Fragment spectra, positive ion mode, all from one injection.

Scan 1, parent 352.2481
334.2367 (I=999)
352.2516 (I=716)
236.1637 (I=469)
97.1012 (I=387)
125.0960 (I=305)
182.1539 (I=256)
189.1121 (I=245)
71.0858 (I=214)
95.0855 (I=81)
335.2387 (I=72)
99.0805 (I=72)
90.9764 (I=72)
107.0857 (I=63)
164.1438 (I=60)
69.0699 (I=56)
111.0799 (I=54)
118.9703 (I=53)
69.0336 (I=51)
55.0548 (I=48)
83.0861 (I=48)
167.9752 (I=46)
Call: Not annotated. Eluted at 352 s.

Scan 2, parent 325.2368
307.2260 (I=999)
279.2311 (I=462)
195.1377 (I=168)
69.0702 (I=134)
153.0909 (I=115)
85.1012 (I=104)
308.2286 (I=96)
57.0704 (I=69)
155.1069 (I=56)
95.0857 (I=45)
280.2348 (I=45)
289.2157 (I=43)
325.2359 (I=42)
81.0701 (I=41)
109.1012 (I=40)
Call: Peaks explained: 307.2260 C19H31O3+, 279.2311 C18H31O2+, 195.1377 C12H19O2+, 153.0909 C9H13O2+, 85.1012 C6H13+, 69.0702 C5H9+. C19H33O4+; most likely C19H32O4 as [M+H]+. No structure assigned. Eluted at 354 s.

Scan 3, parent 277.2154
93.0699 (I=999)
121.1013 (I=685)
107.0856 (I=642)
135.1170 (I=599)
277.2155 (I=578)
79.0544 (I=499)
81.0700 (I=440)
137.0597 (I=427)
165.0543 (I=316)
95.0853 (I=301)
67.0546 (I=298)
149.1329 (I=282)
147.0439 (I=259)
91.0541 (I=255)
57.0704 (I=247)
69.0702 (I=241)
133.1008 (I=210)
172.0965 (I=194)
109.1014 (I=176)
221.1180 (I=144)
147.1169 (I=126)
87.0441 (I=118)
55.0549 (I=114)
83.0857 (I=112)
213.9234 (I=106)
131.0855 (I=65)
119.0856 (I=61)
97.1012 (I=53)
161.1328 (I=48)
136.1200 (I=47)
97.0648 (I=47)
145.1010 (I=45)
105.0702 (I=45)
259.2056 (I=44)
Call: The ion is C18H29O2+. Class: Fatty Acyls. Eluted at 356 s.

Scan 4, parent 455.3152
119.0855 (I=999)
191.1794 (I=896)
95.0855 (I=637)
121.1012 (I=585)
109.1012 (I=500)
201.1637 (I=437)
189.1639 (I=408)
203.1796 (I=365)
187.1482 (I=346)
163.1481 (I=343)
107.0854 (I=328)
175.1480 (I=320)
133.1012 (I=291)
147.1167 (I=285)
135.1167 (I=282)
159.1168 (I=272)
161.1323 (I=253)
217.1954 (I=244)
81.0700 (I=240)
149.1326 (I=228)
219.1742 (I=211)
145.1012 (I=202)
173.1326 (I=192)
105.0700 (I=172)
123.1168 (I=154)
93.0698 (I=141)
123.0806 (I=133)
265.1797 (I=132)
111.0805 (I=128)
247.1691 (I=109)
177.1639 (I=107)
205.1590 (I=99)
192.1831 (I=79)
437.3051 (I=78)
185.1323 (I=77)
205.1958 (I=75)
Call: The ion is C29H43O4+. Eluted at 349 s.

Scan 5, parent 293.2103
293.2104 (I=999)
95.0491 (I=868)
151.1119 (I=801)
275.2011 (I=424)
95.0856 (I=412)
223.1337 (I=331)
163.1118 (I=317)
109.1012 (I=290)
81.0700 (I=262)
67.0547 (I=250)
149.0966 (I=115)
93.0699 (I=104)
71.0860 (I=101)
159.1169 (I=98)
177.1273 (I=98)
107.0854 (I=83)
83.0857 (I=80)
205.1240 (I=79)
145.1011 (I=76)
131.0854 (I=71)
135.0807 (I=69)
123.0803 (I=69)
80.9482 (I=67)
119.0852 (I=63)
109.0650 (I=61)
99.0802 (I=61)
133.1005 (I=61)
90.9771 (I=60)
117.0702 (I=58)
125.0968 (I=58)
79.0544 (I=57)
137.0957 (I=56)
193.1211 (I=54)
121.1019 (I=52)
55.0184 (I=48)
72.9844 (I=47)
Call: The ion is C18H29O3+. Eluted at 359 s.

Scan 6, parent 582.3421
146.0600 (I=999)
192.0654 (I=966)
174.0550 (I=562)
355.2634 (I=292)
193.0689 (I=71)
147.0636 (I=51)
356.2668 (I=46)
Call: Fragments: 355.2634 C24H35O2+, 192.0654 C10H10NO3+, 174.0550 C10H8NO2+, 146.0600 C9H8NO+. C34H48NO7+; most likely C34H47NO7 as [M+H]+. No structure assigned. Eluted at 352 s.
Possible structures for C34H47NO7 [M+H]+ (probability): CC(CCC(=O)O)C1CCC2C3C(O)CC4CC(OC(=O)CC5C(=O)Nc6ccccc65)CCC4(C)C3CC(O)C12C (in silico): 17%; other: 83%

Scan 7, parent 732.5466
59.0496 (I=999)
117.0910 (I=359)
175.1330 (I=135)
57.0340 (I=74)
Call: Best structure, with high confidence: PPG (12), CC(O)COC(C)COC(C)COC(C)COC(C)COC(C)COC(C)COC(C)COC(C)COC(C)COC(C)COC(C)CO (C36H74O13, [M+NH4]+). Eluted at 350 s.
Possible structures for C36H74O13 [M+NH4]+ (probability): PPG (12), CC(O)COC(C)COC(C)COC(C)COC(C)COC(C)COC(C)COC(C)COC(C)COC(C)COC(C)COC(C)CO: 95%; other: 5%

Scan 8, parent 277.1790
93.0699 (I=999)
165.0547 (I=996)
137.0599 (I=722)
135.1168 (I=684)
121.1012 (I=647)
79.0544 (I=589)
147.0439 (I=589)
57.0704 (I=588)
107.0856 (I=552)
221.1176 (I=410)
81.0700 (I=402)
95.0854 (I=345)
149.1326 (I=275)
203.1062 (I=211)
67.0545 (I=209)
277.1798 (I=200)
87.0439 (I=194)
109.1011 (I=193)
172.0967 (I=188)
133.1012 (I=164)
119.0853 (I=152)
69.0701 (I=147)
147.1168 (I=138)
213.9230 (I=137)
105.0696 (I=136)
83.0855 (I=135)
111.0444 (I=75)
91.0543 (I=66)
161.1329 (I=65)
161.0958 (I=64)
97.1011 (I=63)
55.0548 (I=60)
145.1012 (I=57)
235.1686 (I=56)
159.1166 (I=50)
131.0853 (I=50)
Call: Peaks explained: 165.0547 C9H9O3+, 137.0599 C8H9O2+, 135.1168 C10H15+, 93.0699 C7H9+. The ion is C17H25O3+. Eluted at 355 s.

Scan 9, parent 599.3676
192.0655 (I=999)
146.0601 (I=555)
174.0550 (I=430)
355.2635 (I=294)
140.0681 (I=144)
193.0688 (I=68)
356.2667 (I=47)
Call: C34H51N2O7+; most likely C34H47NO7 as [M+NH4]+. No structure assigned. Eluted at 353 s.
Possible structures for C34H47NO7 [M+NH4]+ (probability): CC(CCC(=O)O)C1CCC2C3C(O)CC4CC(OC(=O)CC5C(=O)Nc6ccccc65)CCC4(C)C3CC(O)C12C (in silico): 15%; other: 85%

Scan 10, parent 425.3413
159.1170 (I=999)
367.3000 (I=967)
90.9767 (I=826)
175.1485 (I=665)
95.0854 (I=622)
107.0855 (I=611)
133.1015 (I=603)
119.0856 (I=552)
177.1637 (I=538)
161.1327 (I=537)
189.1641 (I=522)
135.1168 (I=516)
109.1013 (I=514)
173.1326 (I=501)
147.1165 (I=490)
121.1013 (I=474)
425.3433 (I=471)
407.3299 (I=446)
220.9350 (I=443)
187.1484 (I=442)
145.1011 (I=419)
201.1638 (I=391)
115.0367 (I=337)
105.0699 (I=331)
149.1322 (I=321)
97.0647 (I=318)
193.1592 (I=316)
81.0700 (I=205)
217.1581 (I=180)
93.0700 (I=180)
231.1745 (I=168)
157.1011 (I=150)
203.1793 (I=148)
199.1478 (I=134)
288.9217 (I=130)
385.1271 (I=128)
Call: Main product ions: 367.3000 C26H39O+, 175.1485 C13H19+, 159.1170 C12H15+, 95.0854 C7H11+. The ion is C29H45O2+. Eluted at 354 s.

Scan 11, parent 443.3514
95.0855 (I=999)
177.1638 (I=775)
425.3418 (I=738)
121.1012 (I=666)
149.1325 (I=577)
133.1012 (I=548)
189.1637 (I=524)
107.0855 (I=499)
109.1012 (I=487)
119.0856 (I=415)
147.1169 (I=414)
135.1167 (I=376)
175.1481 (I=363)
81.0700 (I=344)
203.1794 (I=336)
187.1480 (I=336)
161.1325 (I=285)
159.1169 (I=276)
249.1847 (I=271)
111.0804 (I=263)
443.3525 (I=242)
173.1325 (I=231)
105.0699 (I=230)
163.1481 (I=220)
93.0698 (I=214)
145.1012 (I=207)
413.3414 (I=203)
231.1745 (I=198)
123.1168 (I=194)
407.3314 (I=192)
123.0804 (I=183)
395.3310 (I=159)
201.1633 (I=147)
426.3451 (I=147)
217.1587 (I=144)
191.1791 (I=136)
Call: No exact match. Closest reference: Soyaspongenol C, CC1(C)C=CC2(C)CCC3(C)C(=CCC4C5(C)CCC(O)C(C)(CO)C5CCC43C)C2C1 ([M+H]+ 441.3727), shifted by +1.9793 (+O -CH2). 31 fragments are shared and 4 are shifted. Ion C29H47O3+, neutral C29H46O3. Treat the relationship as a lead only. Eluted at 349 s.

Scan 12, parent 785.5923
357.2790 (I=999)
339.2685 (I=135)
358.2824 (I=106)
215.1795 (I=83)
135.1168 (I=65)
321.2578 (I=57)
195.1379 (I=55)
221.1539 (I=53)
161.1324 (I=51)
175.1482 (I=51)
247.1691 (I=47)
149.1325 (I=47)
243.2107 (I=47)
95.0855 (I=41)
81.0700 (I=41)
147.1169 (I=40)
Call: Fragments: 357.2790 C24H37O2+, 339.2685 C24H35O+, 215.1795 C16H23+, 135.1168 C10H15+. The ion is C48H81O8+. Class: Steroids and steroid derivatives. Eluted at 345 s.
Possible structures for C24H40O4 [2M+H]+ (probability): Deoxycholic acid, CC(CCC(=O)O)C1CCC2C3CCC4CC(O)CCC4(C)C3CC(O)C12C: 30%; ChenoDeoxyCholic acid, CC(CCC(=O)O)C1CCC2C3C(O)CC4CC(O)CCC4(C)C3CCC12C: 13%; Hyodeoxycholic acid, CC(CCC(=O)O)C1CCC2C3CC(O)C4CC(O)CCC4(C)C3CCC12C: 5%; CC(CCC(=O)O)C1CCC2C3CCC4CC(O)CCC4(C)C3C(O)CC12C: 4%; 1beta,3alpha-Dihydroxy-5beta-cholan-24-oic Acid, CC(CCC(=O)O)C1CCC2C3CCC4CC(O)CC(O)C4(C)C3CCC12C: 3%; other: 45%

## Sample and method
Species: Mus musculus
Instrument: Q Exactive
Preparation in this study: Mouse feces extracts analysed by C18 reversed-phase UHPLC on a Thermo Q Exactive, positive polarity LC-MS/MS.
Genotype: Fpr1 knockout
Material: feces
Medium: normal chow diet
Study: SEED - Fpr1
Keywords: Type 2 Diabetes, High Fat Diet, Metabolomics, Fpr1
